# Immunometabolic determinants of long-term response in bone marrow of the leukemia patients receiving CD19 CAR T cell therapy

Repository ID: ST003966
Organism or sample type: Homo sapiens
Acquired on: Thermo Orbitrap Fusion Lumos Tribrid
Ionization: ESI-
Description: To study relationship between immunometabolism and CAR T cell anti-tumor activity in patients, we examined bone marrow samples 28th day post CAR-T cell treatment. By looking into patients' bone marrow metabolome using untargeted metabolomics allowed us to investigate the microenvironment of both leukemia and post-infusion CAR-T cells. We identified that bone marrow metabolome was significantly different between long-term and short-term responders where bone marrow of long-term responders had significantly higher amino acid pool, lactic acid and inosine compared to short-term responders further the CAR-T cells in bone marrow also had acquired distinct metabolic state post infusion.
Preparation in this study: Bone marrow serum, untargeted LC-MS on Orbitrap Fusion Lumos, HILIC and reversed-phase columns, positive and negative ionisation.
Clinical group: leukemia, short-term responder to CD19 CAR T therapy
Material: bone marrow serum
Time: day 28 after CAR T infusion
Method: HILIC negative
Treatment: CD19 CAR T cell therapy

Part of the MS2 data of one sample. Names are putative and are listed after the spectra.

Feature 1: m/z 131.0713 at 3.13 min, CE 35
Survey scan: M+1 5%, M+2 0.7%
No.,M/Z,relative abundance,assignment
1,85.065,999,C5H9O- (loss of CH2O2)
2,131.071,341,precursor
3,87.045,167,C4H7O2- (loss of C2H4O)
4,69.034,127,C4H5O- (loss of C2H6O2)
5,85.029,110,C4H5O2- (loss of C2H6O)
6,71.050,105,C4H7O- (loss of C2H4O2)
7,57.034,98,C3H5O- (loss of C3H6O2)
8,55.019,69,C3H3O- (loss of C3H8O2)
9,44.998,61,CHO2- (loss of C5H10O)
10,59.013,53,C2H3O2- (loss of C4H8O)
11,83.050,24,
12,41.998,23,
13,113.060,21,
14,41.003,14,
15,43.019,12,
16,71.014,12,
Feature 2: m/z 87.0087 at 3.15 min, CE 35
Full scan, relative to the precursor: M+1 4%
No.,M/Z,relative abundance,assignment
1,41.003,999,C2HO- (loss of CH2O2)
2,87.008,330,precursor
3,59.013,65,C2H3O2- (loss of CO)
4,44.998,53,CHO2- (loss of C2H2O)
5,41.998,28,
6,44.014,16,
Feature 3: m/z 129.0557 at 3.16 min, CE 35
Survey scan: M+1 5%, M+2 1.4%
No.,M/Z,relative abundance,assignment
1,85.029,999,C4H5O2- (loss of C2H4O)
2,57.034,604,C3H5O- (loss of C3H4O2)
3,41.998,452,
4,41.003,332,C2HO- (loss of C4H8O2)
5,129.055,298,precursor
6,87.008,264,C3H3O3- (loss of C3H6)
7,59.013,232,C2H3O2- (loss of C4H6O)
8,85.066,146,C5H9O- (loss of CO2)
9,67.019,127,C4H3O- (loss of C2H6O2)
10,106.935,83,
11,120.122,82,
12,68.091,75,
13,62.964,67,
Feature 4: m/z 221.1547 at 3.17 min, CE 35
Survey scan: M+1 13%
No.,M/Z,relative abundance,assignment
1,221.154,999,precursor
2,59.013,188,C2H3O2-
3,123.902,51,
4,164.084,42,C10H12O2-•
5,149.061,30,C9H9O2- (loss of C5H12)
6,73.029,29,C3H5O2-
7,145.017,26,
8,85.063,25,
9,85.066,23,C5H9O-
10,51.032,22,
11,44.061,21,
Feature 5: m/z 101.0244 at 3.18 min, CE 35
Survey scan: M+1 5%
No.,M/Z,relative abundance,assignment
1,59.013,999,C2H3O2- (loss of C2H2O)
2,60.017,711,
3,57.034,343,C3H5O- (loss of CO2)
4,101.024,248,precursor
5,55.019,133,C3H3O- (loss of CH2O2)
6,41.003,119,C2HO- (loss of C2H4O2)
7,73.029,59,C3H5O2- (loss of CO)
8,43.019,50,C2H3O- (loss of C2H2O2)
9,41.998,50,
10,61.985,31,
11,41.984,29,
12,44.998,29,
13,64.012,28,
14,77.913,26,
15,99.095,25,
16,93.002,24,
Feature 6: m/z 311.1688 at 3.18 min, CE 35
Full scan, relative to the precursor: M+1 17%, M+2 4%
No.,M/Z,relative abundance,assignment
1,183.011,999,C8H7O3S-
2,311.168,900,precursor
3,184.019,174,C8H8O3S-•
4,197.027,47,C9H9O3S-
5,79.957,32,
6,119.050,28,
7,170.004,25,
8,198.035,23,
9,59.917,11,
10,57.958,10,
Feature 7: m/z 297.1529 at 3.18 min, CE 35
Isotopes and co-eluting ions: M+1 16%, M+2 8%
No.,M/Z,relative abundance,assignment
1,183.011,999,C8H7O3S-
2,297.152,786,precursor
3,184.019,215,C8H8O3S-•
4,78.959,106,
5,89.024,91,C3H5O3-
6,59.013,84,C2H3O2-
7,78.961,38,
8,272.093,34,
9,119.050,32,
10,257.244,30,
11,123.017,29,
12,84.936,28,
Feature 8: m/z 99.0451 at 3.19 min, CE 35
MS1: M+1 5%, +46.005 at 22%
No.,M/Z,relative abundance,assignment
1,41.003,999,C2HO- (loss of C3H6O)
2,71.013,479,C3H3O2- (loss of C2H4)
3,99.045,465,precursor
4,57.034,354,C3H5O- (loss of C2H2O)
5,43.019,235,C2H3O- (loss of C3H4O)
6,41.998,205,
7,82.954,128,
8,55.019,108,C3H3O- (loss of C2H4O)
9,53.003,99,C3HO- (loss of C2H6O)
10,45.960,79,
Feature 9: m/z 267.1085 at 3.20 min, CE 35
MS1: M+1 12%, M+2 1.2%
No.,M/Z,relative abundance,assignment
1,59.013,999,C2H3O2-
2,89.024,81,C3H5O3-
Feature 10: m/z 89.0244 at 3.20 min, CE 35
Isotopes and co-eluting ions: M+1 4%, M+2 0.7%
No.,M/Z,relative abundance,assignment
1,43.018,999,C2H3O- (loss of CH2O2)
2,89.024,505,precursor
3,41.003,283,C2HO- (loss of CH4O2)
4,59.013,35,
5,71.013,31,
6,44.998,11,
7,59.008,10,
Feature 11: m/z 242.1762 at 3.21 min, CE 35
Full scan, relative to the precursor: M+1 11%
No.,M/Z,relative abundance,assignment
1,242.175,999,precursor
2,181.159,684,C12H21O- (loss of CH3NO2)
3,59.013,513,C2H3O2-
4,225.149,437,C13H21O3- (loss of NH3)
5,112.985,267,
6,68.995,256,
7,61.988,140,
8,44.917,105,
9,91.892,105,
10,239.863,103,
11,72.045,93,C3H6NO-
12,130.872,91,
13,187.880,88,
Feature 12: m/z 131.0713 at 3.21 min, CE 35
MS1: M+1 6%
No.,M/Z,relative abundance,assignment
1,85.065,999,C5H9O- (loss of CH2O2)
2,131.071,286,precursor
3,69.034,150,C4H5O- (loss of C2H6O2)
4,87.045,134,C4H7O2- (loss of C2H4O)
5,57.034,101,C3H5O- (loss of C3H6O2)
6,85.029,97,C4H5O2- (loss of C2H6O)
7,55.019,67,C3H3O- (loss of C3H8O2)
8,44.998,66,CHO2- (loss of C5H10O)
9,71.050,57,C4H7O- (loss of C2H4O2)
10,83.050,33,
11,41.998,31,
12,59.013,30,
13,41.003,18,
14,68.998,13,
15,43.019,12,
16,113.060,12,
17,113.024,11,
18,73.029,10,
Feature 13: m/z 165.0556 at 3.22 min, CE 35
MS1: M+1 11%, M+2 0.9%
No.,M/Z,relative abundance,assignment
1,72.993,999,C2HO3- (loss of C7H8)
2,147.045,779,C9H7O2- (loss of H2O)
3,119.050,649,C8H7O- (loss of CH2O2)
4,121.029,232,
5,165.055,192,precursor
6,101.039,166,C8H5- (loss of CH2O2 + H2O)
7,44.998,162,CHO2-
8,91.055,83,C7H7- (*Cc1ccccc1)
9,92.026,76,
10,74.001,75,
11,74.990,63,
12,117.034,60,C8H5O- (loss of CH4O2)
13,93.034,52,
14,149.009,45,
15,59.013,29,
16,93.001,20,
17,41.998,18,
18,135.094,18,
19,40.019,17,
20,155.810,16,
21,153.952,16,
22,57.063,16,
Feature 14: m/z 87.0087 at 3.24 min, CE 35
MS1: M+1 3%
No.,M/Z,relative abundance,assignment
1,41.003,999,C2HO- (loss of CH2O2)
2,87.008,360,precursor
3,59.013,45,C2H3O2- (loss of CO)
4,41.998,45,
5,44.998,42,CHO2- (loss of C2H2O)
6,43.019,18,
7,65.924,17,
8,49.070,15,
9,62.046,15,
Feature 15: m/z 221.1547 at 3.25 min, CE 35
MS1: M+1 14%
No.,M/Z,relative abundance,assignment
1,221.154,999,precursor
2,59.013,201,C2H3O2-
3,73.029,62,C3H5O2-
4,164.083,46,C10H12O2-•
5,205.123,39,
6,123.901,37,
7,194.887,29,
8,42.012,26,
Feature 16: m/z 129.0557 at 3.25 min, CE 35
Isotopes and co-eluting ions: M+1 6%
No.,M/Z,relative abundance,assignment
1,85.029,999,C4H5O2- (loss of C2H4O)
2,57.034,937,C3H5O- (loss of C3H4O2)
3,41.998,643,
4,41.003,407,C2HO- (loss of C4H8O2)
5,85.065,346,C5H9O- (loss of CO2)
6,129.055,290,precursor
7,87.008,276,C3H3O3- (loss of C3H6)
8,59.013,239,C2H3O2- (loss of C4H6O)
9,67.019,216,C4H3O- (loss of C2H6O2)
10,70.010,107,
11,94.098,98,
12,70.897,92,
13,83.050,89,C5H7O- (loss of CH2O2)
Feature 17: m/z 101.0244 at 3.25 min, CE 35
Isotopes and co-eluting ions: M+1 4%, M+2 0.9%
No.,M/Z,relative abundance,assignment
1,59.013,999,C2H3O2- (loss of C2H2O)
2,60.017,729,
3,57.034,285,C3H5O- (loss of CO2)
4,101.024,222,precursor
5,55.018,89,C3H3O- (loss of CH2O2)
6,41.003,89,C2HO- (loss of C2H4O2)
7,41.998,57,
8,73.029,45,C3H5O2- (loss of CO)
9,43.019,39,
10,55.020,36,
Feature 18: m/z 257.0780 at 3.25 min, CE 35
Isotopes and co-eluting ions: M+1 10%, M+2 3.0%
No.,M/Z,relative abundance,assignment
1,124.040,999,C6H6NO2-
2,125.035,664,C5H5N2O2-
3,59.013,422,C2H3O2-
4,96.045,362,C5H6NO-
5,167.045,322,C7H7N2O3- (loss of C3H6O3)
6,83.050,273,
7,78.919,251,
8,80.050,222,C5H6N-
9,57.034,173,
10,97.065,134,
11,257.077,132,precursor
12,154.989,118,
13,66.916,117,
14,231.831,115,
Feature 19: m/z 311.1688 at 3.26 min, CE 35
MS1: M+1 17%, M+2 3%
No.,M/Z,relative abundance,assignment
1,183.011,999,C8H7O3S-
2,311.168,807,precursor
3,184.019,204,C8H8O3S-•
4,197.027,42,C9H9O3S-
5,170.004,40,
6,79.957,40,
7,59.014,25,
8,119.050,22,
9,198.035,22,
10,129.965,10,
11,235.066,10,
Feature 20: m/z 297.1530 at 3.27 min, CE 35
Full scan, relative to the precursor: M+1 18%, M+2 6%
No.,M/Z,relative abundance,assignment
1,183.011,999,C8H7O3S-
2,297.152,783,precursor
3,184.019,187,C8H8O3S-•
4,78.959,95,
5,89.024,84,C3H5O3-
6,197.027,52,C9H9O3S-
7,112.985,51,
8,79.957,43,
9,59.014,40,
10,93.950,33,
11,119.050,31,
12,170.004,31,
13,68.996,30,
14,167.138,29,
15,114.007,28,
16,49.906,25,
17,66.044,24,
Feature 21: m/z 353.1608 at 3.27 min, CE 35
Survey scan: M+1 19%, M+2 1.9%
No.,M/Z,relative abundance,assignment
1,177.128,999,C12H17O-
2,113.024,464,C5H5O3-
3,59.013,275,C2H3O2-
4,85.029,272,C4H5O2-
5,71.013,155,C3H3O2-
6,99.008,141,C4H3O3-
7,95.013,103,C5H3O2-
8,87.008,77,C3H3O3-
9,75.008,76,C2H3O3-
10,175.024,60,C6H7O6-
11,117.019,51,C4H5O4-
12,57.034,46,C3H5O-
13,353.160,37,precursor
14,129.019,37,
15,222.157,36,
16,103.003,34,
17,89.024,29,
18,115.003,28,
19,236.124,23,
20,96.960,21,
21,72.993,19,
22,178.131,19,
Feature 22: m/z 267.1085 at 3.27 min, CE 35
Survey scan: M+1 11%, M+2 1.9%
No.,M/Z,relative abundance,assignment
1,59.013,999,C2H3O2-
2,89.024,37,
Feature 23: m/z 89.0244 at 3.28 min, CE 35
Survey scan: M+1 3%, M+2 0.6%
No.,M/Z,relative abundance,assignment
1,43.018,999,C2H3O- (loss of CH2O2)
2,89.024,498,precursor
3,41.003,320,C2HO- (loss of CH4O2)
4,59.013,39,
5,71.013,29,
6,87.008,13,
7,44.998,10,
Feature 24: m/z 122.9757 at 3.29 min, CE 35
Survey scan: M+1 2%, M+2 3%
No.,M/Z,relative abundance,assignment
1,79.957,999,
2,94.980,157,CH3O3S- (loss of CO)
3,122.975,108,precursor
4,59.013,58,C2H3O2- (loss of O2S)
5,64.970,39,
6,81.045,24,
7,44.998,23,
8,61.018,15,
9,59.015,12,
10,40.019,11,
Feature 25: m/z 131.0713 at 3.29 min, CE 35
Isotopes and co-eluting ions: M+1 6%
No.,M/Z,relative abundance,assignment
1,85.065,999,C5H9O- (loss of CH2O2)
2,131.071,289,precursor
3,85.029,179,C4H5O2- (loss of C2H6O)
4,87.045,178,C4H7O2- (loss of C2H4O)
5,57.034,177,C3H5O- (loss of C3H6O2)
6,69.034,140,C4H5O- (loss of C2H6O2)
7,44.998,105,CHO2- (loss of C5H10O)
8,55.019,92,C3H3O- (loss of C3H8O2)
9,59.013,87,C2H3O2- (loss of C4H8O)
10,41.998,67,
11,71.050,30,
12,43.019,25,
13,83.050,21,
14,41.003,18,
15,76.092,17,
16,71.013,16,
17,73.992,14,
18,72.998,13,

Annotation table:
1 (131.0713): The ion is C6H11O3-. Estimated probability 1.00.
2 (87.0087): The ion is C3H3O3-. May be an in-source fragment. Estimated probability 1.00.
3 (129.0557): The ion is C6H9O3-.
4 (221.1547): C14H21O2-; most likely C14H22O2 as [M-H]-. No structure assigned. Likely class: Benzene and substituted derivatives.
Chance of each structure for C14H22O2 [M-H]-: 41% 2,5-Di-tert-butylhydroquinone, CC(C)(C)c1cc(O)c(C(C)(C)C)cc1O; 28% 2,6-Di-tert-butylhydroquinone, CC(C)(C)c1cc(O)cc(C(C)(C)C)c1O; 3% 3,5-ditert-butylbenzene-1,2-diol, CC(C)(C)c1cc(O)c(O)c(C(C)(C)C)c1; 28% none of these
5 (101.0244): The ion is C4H5O3-. Estimated probability 1.00.
6 (311.1688): C17H27O3S-; most likely C17H28O3S as [M-H]-. No structure assigned. Estimated probability 0.99.
Chance of each structure for C17H28O3S [M-H]-: 13% 4-undecan-3-ylbenzenesulfonic acid, CCCCCCCCC(CC)c1ccc(S(=O)(=O)O)cc1; 11% 4-undecan-6-ylbenzenesulfonic acid, CCCCCC(CCCCC)c1ccc(S(=O)(=O)O)cc1; 7% C11-LAS, CCCCCCC(CCCC)c1ccc(S(=O)(=O)O)cc1; 7% 4-undecan-2-ylbenzenesulfonic acid, CCCCCCCCCC(C)c1ccc(S(=O)(=O)O)cc1; 62% none of these
7 (297.1529): C16H25O3S-; most likely C16H26O3S as [M-H]-. No structure assigned. Likely class: Benzene and substituted derivatives. Estimated probability 0.95.
Chance of each structure for C16H26O3S [M-H]-: 11% 4-decan-3-ylbenzenesulfonic acid, CCCCCCCC(CC)c1ccc(S(=O)(=O)O)cc1; 7% 4-decan-2-ylbenzenesulfonic acid, CCCCCCCCC(C)c1ccc(S(=O)(=O)O)cc1; 5% 4-decylbenzenesulfonic acid, CCCCCCCCCCc1ccc(S(=O)(=O)O)cc1; 4% 4-decan-5-ylbenzenesulfonic acid, CCCCCC(CCCC)c1ccc(S(=O)(=O)O)cc1; 4% C10-LAS, CCCCCCC(CCC)c1ccc(S(=O)(=O)O)cc1; 69% none of these
8 (99.0451): C5H7O2-; most likely C5H8O2 as [M-H]-. No structure assigned.
Chance of each structure for C5H8O2 [M-H]-: 46% 4-hydroxy-3-penten-2-one, CC(=O)C=C(C)O; 8% Cyclobutanecarboxylic acid, O=C(O)C1CCC1; 5% Allyl acetate, C=CCOC(C)=O; 41% none of these
9 (267.1085): The ion is C10H19O8-.
Chance of each structure for C9H18O6 [M+HCOO]-: 11% 2,3,4-tri-o-methylgalactose, COC(C=O)C(OC)C(OC)C(O)CO; 89% none of these
10 (89.0244): The ion is C3H5O3-. Estimated probability 1.00.
11 (242.1762): The ion is C13H24NO3-. Estimated probability 1.00.
12 (131.0713): The ion is C6H11O3-.
13 (165.0556): [M-H]-, C9H10O3, O=C(O)C(O)Cc1ccccc1, 3-phenyllactic acid [level 2]
14 (87.0087): The ion is C3H3O3-. May be an in-source fragment.
15 (221.1547): C14H21O2-; most likely C14H22O2 as [M-H]-. No structure assigned. Likely class: Benzene and substituted derivatives.
Chance of each structure for C14H22O2 [M-H]-: 41% 2,5-Di-tert-butylhydroquinone, CC(C)(C)c1cc(O)c(C(C)(C)C)cc1O; 28% 2,6-Di-tert-butylhydroquinone, CC(C)(C)c1cc(O)cc(C(C)(C)C)c1O; 3% 3,5-ditert-butylbenzene-1,2-diol, CC(C)(C)c1cc(O)c(O)c(C(C)(C)C)c1; 28% none of these
16 (129.0557): The ion is C6H9O3-. Estimated probability 1.00.
17 (101.0244): The ion is C4H5O3-.
18 (257.0780): [M-H]- of C10H14N2O6. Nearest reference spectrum 5-Methyluridine, Cc1cn(C2OC(CO)C(O)C2O)c(=O)[nH]c1=O; the fit is partial, so an isomer is as likely.
19 (311.1688): C17H27O3S-; most likely C17H28O3S as [M-H]-. No structure assigned.
Chance of each structure for C17H28O3S [M-H]-: 13% 4-undecan-3-ylbenzenesulfonic acid, CCCCCCCCC(CC)c1ccc(S(=O)(=O)O)cc1; 11% 4-undecan-6-ylbenzenesulfonic acid, CCCCCC(CCCCC)c1ccc(S(=O)(=O)O)cc1; 7% C11-LAS, CCCCCCC(CCCC)c1ccc(S(=O)(=O)O)cc1; 7% 4-undecan-2-ylbenzenesulfonic acid, CCCCCCCCCC(C)c1ccc(S(=O)(=O)O)cc1; 62% none of these
20 (297.1530): C16H25O3S-; most likely C16H26O3S as [M-H]-. No structure assigned.
Chance of each structure for C16H26O3S [M-H]-: 11% 4-decan-3-ylbenzenesulfonic acid, CCCCCCCC(CC)c1ccc(S(=O)(=O)O)cc1; 7% 4-decan-2-ylbenzenesulfonic acid, CCCCCCCCC(C)c1ccc(S(=O)(=O)O)cc1; 5% 4-decylbenzenesulfonic acid, CCCCCCCCCCc1ccc(S(=O)(=O)O)cc1; 4% 4-decan-5-ylbenzenesulfonic acid, CCCCCC(CCCC)c1ccc(S(=O)(=O)O)cc1; 4% C10-LAS, CCCCCCC(CCC)c1ccc(S(=O)(=O)O)cc1; 69% none of these
21 (353.1608): C18H25O7-; most likely C18H26O7 as [M-H]-. No structure assigned. Likely class: Organooxygen compounds.
Chance of each structure for C18H26O7 [M-H]-: 50% Propofol .beta.-Glucuronide, CC(C)c1cccc(C(C)C)c1OC1OC(C(=O)O)C(O)C(O)C1O; 3% CCCCCCc1ccc(OC2OC(C(=O)O)C(O)C(O)C2O)cc1 (in silico); 47% none of these
22 (267.1085): The ion is C10H19O8-. Estimated probability 0.97.
23 (89.0244): The ion is C3H5O3-. Estimated probability 1.00.
24 (122.9757): C2H3O4S-; most likely C2H4O4S as [M-H]-. No structure assigned. Likely class: Organic sulfonic acids and derivatives.
Chance of each structure for C2H4O4S [M-H]-: 48% Sulfoacetaldehyde, O=CCS(=O)(=O)O; 4% oxirane-2-sulfonic acid, O=S(=O)(O)C1CO1; 48% none of these
25 (131.0713): The ion is C6H11O3-. Estimated probability 1.00.
